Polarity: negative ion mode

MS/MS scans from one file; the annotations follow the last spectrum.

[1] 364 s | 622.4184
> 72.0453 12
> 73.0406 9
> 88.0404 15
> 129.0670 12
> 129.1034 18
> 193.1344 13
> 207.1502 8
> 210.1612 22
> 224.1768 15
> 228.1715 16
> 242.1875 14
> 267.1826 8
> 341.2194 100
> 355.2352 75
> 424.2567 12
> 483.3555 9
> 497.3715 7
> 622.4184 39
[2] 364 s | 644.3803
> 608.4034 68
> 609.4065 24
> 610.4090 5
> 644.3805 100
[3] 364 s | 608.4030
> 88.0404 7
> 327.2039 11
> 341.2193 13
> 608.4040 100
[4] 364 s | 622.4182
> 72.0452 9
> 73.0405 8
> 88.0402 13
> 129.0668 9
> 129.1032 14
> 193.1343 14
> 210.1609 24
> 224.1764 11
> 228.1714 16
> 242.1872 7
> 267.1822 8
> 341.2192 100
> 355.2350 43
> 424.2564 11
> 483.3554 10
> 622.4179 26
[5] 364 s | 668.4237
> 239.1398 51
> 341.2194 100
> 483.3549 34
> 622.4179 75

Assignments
1 (622.4184): C32H56N5O7-; most likely C32H57N5O7 as [M-H]-. No structure assigned. Class: Peptidomimetics.
Assigned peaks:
  72.0453 C3H6NO-
  73.0406 C2H5N2O-
  88.0404 C3H6NO2-
  129.0670 C5H9N2O2-
  129.1034 C6H13N2O-
  193.1344 C11H17N2O-
  207.1502 C12H19N2O-
  210.1612 C11H20N3O-
  224.1768 C12H22N3O-
  228.1715 C11H22N3O2-
  242.1875 C12H24N3O2-
  267.1826 C13H23N4O2-
  341.2194 C16H29N4O4-
  355.2352 C17H31N4O4-
  424.2567 C20H34N5O5-
  483.3555 C25H47N4O5-
  497.3715 C26H49N4O5-
  622.4184 C32H56N5O7- precursor
2 (644.3803): C31H55ClN5O7-; most likely C31H55N5O7 as [M+Cl]-. No structure assigned. This ion alone may not settle the call.
Assigned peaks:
  608.4034 C31H54N5O7-
  644.3805 C31H55ClN5O7- precursor
3 (608.4030): C31H54N5O7-; most likely C31H55N5O7 as [M-H]-. No structure assigned.
Assigned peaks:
  88.0404 C3H6NO2-
  327.2039 C15H27N4O4-
  341.2193 C16H29N4O4-
  608.4040 C31H54N5O7- precursor
4 (622.4182): C32H56N5O7-; most likely C32H57N5O7 as [M-H]-. No structure assigned.
Assigned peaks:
  72.0452 C3H6NO-
  73.0405 C2H5N2O-
  88.0402 C3H6NO2-
  129.0668 C5H9N2O2-
  129.1032 C6H13N2O-
  193.1343 C11H17N2O-
  210.1609 C11H20N3O-
  224.1764 C12H22N3O-
  228.1714 C11H22N3O2-
  242.1872 C12H24N3O2-
  341.2192 C16H29N4O4-
  355.2350 C17H31N4O4-
  424.2564 C20H34N5O5-
  483.3554 C25H47N4O5-
  622.4179 C32H56N5O7- precursor
5 (668.4237): Ion formula C33H58N5O9-; adduct and structure open. Class: Peptidomimetics.
Assigned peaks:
  239.1398 C12H19N2O3-
  622.4179 C32H56N5O7-
